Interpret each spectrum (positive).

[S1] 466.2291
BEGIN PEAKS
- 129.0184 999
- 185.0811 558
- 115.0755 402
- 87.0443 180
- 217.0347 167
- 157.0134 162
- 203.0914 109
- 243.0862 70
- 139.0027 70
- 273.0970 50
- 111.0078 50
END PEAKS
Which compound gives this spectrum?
Ion C20H36NO11+, likely [M+NH4]+ of C20H32O11; structure open. Class: Carboxylic acids and derivatives. RT = 466 s.
Annotated peaks: m/z 87.0443 C4H7O2+; m/z 111.0078 C5H3O3+; m/z 115.0755 C6H11O2+; m/z 129.0184 C5H5O4+; m/z 157.0134 C6H5O5+; m/z 185.0811 C9H13O4+; m/z 203.0914 C9H15O5+; m/z 217.0347 C8H9O7+; m/z 243.0862 C11H15O6+; m/z 273.0970 C12H17O7+

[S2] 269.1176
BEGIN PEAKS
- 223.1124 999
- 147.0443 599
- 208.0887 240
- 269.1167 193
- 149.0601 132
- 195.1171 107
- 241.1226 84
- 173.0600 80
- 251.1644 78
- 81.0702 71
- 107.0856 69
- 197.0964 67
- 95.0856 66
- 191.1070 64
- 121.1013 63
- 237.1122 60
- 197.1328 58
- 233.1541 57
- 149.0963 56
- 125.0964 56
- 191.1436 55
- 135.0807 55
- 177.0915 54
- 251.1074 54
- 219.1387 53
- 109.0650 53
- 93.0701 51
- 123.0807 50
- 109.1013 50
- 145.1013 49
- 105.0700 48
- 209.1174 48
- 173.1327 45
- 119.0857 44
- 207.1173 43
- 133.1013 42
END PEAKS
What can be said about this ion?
Composition C17H17O3+; not identified further. RT = 466 s.
Annotated peaks: m/z 81.0702 C6H9+; m/z 93.0701 C7H9+; m/z 95.0856 C7H11+; m/z 105.0700 C8H9+; m/z 107.0856 C8H11+; m/z 109.0650 C7H9O+; m/z 119.0857 C9H11+; m/z 121.1013 C9H13+; m/z 123.0807 C8H11O+; m/z 133.1013 C10H13+; m/z 135.0807 C9H11O+; m/z 145.1013 C11H13+; m/z 147.0443 C9H7O2+; m/z 149.0601 C9H9O2+; m/z 149.0963 C10H13O+; m/z 173.0600 C11H9O2+ (C6H8O lost); m/z 177.0915 C11H13O2+ (C6H4O lost); m/z 195.1171 C15H15+ (C2H2O3 lost); m/z 197.0964 C14H13O+ (C3H4O2 lost); m/z 197.1328 C15H17+ (C2O3 lost); m/z 207.1173 C16H15+ (CH2O3 lost); m/z 208.0887 C15H12O+•; m/z 223.1124 C16H15O+ (CH2O2 lost); m/z 241.1226 C16H17O2+ (CO lost); m/z 251.1074 C17H15O2+ (H2O lost); m/z 269.1167 C17H17O3+ precursor

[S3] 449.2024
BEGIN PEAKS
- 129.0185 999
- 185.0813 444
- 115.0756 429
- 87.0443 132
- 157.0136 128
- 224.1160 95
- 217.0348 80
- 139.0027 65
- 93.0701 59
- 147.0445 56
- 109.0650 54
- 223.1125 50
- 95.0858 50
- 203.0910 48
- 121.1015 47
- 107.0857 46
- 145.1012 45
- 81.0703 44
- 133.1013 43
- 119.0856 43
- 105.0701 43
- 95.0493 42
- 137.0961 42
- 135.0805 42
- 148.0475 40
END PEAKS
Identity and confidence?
Composition C20H33O11+; not identified further. Class: Carboxylic acids and derivatives. RT = 466 s.
Annotated peaks: m/z 81.0703 C6H9+; m/z 87.0443 C4H7O2+; m/z 93.0701 C7H9+; m/z 95.0493 C6H7O+; m/z 95.0858 C7H11+; m/z 105.0701 C8H9+; m/z 107.0857 C8H11+; m/z 109.0650 C7H9O+; m/z 115.0756 C6H11O2+; m/z 119.0856 C9H11+; m/z 121.1015 C9H13+; m/z 129.0185 C5H5O4+; m/z 133.1013 C10H13+; m/z 135.0805 C9H11O+; m/z 137.0961 C9H13O+; m/z 145.1012 C11H13+; m/z 147.0445 C9H7O2+; m/z 157.0136 C6H5O5+; m/z 185.0813 C9H13O4+; m/z 203.0910 C9H15O5+; m/z 217.0348 C8H9O7+; m/z 223.1125 C16H15O+

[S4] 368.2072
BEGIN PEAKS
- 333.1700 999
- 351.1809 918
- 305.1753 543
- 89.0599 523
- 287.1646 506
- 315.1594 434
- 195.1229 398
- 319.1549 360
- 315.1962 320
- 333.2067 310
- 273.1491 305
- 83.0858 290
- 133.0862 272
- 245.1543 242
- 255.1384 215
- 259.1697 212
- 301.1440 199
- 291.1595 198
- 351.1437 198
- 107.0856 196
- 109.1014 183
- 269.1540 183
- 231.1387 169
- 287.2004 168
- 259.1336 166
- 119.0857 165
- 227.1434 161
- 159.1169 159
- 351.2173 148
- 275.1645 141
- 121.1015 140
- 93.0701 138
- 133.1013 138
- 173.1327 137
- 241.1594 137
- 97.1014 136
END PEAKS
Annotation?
Ion C19H30NO6+, likely [M+NH4]+ of C19H26O6; structure open. RT = 467 s.
Annotated peaks: m/z 83.0858 C6H11+; m/z 89.0599 C4H9O2+; m/z 93.0701 C7H9+; m/z 97.1014 C7H13+; m/z 107.0856 C8H11+; m/z 109.1014 C8H13+; m/z 119.0857 C9H11+; m/z 121.1015 C9H13+; m/z 133.0862 C6H13O3+; m/z 133.1013 C10H13+; m/z 159.1169 C12H15+; m/z 173.1327 C13H17+; m/z 195.1229 C8H19O5+; m/z 227.1434 C16H19O+; m/z 231.1387 C15H19O2+; m/z 241.1594 C17H21O+; m/z 245.1543 C16H21O2+; m/z 255.1384 C17H19O2+; m/z 259.1336 C16H19O3+; m/z 259.1697 C17H23O2+; m/z 269.1540 C18H21O2+ (CH9NO4 lost); m/z 273.1491 C17H21O3+ (C2H9NO3 lost); m/z 275.1645 C17H23O3+ (C2H7NO3 lost); m/z 287.1646 C18H23O3+ (CH7NO3 lost); m/z 291.1595 C17H23O4+ (C2H7NO2 lost); m/z 301.1440 C18H21O4+ (CH9NO2 lost); m/z 305.1753 C18H25O4+ (CH5NO2 lost); m/z 315.1594 C19H23O4+ (2 H2O + NH3 lost); m/z 319.1549 C18H23O5+ (CH7NO lost); m/z 333.1700 C19H25O5+ (H2O + NH3 lost); m/z 351.1809 C19H27O6+ (NH3 lost)

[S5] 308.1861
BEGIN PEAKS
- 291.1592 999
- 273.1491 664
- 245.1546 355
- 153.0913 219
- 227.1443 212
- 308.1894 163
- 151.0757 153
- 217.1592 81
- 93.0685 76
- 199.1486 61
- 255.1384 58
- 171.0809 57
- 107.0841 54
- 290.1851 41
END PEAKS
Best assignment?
Ion C17H26NO4+, likely [M+NH4]+ of C17H22O4; structure open. RT = 468 s.
Annotated peaks: m/z 151.0757 C9H11O2+; m/z 153.0913 C9H13O2+; m/z 199.1486 C15H19+; m/z 217.1592 C15H21O+ (C2H5NO3 lost); m/z 227.1443 C16H19O+ (CH7NO3 lost); m/z 245.1546 C16H21O2+ (CH5NO2 lost); m/z 255.1384 C17H19O2+ (2 H2O + NH3 lost); m/z 273.1491 C17H21O3+ (H2O + NH3 lost); m/z 291.1592 C17H23O4+ (NH3 lost); m/z 308.1894 C17H26NO4+ precursor

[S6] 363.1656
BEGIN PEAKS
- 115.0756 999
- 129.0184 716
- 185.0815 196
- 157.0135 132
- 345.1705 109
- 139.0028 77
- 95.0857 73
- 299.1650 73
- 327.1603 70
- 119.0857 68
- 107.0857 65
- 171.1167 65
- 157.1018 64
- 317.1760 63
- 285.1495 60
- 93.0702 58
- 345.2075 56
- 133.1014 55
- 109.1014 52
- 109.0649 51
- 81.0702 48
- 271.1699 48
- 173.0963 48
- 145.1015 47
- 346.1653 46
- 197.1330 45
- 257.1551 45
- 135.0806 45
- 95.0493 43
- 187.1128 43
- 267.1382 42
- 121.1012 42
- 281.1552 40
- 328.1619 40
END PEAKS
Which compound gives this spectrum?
Ion C16H27O9+, likely [M+H]+ of C16H26O9; structure open. RT = 468 s.
Annotated peaks: m/z 81.0702 C6H9+; m/z 93.0702 C7H9+; m/z 95.0493 C6H7O+; m/z 95.0857 C7H11+; m/z 107.0857 C8H11+; m/z 109.0649 C7H9O+; m/z 109.1014 C8H13+; m/z 115.0756 C6H11O2+; m/z 119.0857 C9H11+; m/z 121.1012 C9H13+; m/z 129.0184 C5H5O4+; m/z 133.1014 C10H13+; m/z 135.0806 C9H11O+; m/z 145.1015 C11H13+; m/z 157.0135 C6H5O5+; m/z 157.1018 C12H13+; m/z 171.1167 C13H15+; m/z 173.0963 C12H13O+; m/z 185.0815 C9H13O4+; m/z 187.1128 C13H15O+; m/z 197.1330 C15H17+

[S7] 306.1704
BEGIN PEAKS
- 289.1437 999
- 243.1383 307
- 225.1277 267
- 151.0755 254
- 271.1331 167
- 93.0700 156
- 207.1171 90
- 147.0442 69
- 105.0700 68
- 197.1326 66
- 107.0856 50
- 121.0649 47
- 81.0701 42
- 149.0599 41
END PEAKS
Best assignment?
Ion C17H24NO4+, likely [M+NH4]+ of C17H20O4; structure open. RT = 469 s.
Annotated peaks: m/z 81.0701 C6H9+; m/z 93.0700 C7H9+; m/z 105.0700 C8H9+; m/z 107.0856 C8H11+; m/z 121.0649 C8H9O+; m/z 147.0442 C9H7O2+; m/z 149.0599 C9H9O2+; m/z 151.0755 C9H11O2+; m/z 197.1326 C15H17+; m/z 207.1171 C16H15+ (CH9NO4 lost); m/z 225.1277 C16H17O+ (CH7NO3 lost); m/z 243.1383 C16H19O2+ (CH5NO2 lost); m/z 271.1331 C17H19O3+ (H2O + NH3 lost); m/z 289.1437 C17H21O4+ (NH3 lost)

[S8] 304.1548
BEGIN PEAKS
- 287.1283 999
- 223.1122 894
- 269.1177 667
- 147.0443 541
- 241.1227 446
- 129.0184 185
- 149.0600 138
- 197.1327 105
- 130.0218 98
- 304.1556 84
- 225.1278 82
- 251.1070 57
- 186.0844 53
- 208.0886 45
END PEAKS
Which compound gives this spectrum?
Composition C17H22NO4+; not identified further. RT = 469 s.
Annotated peaks: m/z 129.0184 C5H5O4+; m/z 147.0443 C9H7O2+; m/z 149.0600 C9H9O2+; m/z 197.1327 C15H17+; m/z 223.1122 C16H15O+ (CH7NO3 lost); m/z 225.1278 C16H17O+ (CH5NO3 lost); m/z 241.1227 C16H17O2+ (CH5NO2 lost); m/z 251.1070 C17H15O2+ (2 H2O + NH3 lost); m/z 269.1177 C17H17O3+ (H2O + NH3 lost); m/z 287.1283 C17H19O4+ (NH3 lost); m/z 304.1556 C17H22NO4+ precursor

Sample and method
Source given for the study: environmental samples
MS platform: Q Exactive
Study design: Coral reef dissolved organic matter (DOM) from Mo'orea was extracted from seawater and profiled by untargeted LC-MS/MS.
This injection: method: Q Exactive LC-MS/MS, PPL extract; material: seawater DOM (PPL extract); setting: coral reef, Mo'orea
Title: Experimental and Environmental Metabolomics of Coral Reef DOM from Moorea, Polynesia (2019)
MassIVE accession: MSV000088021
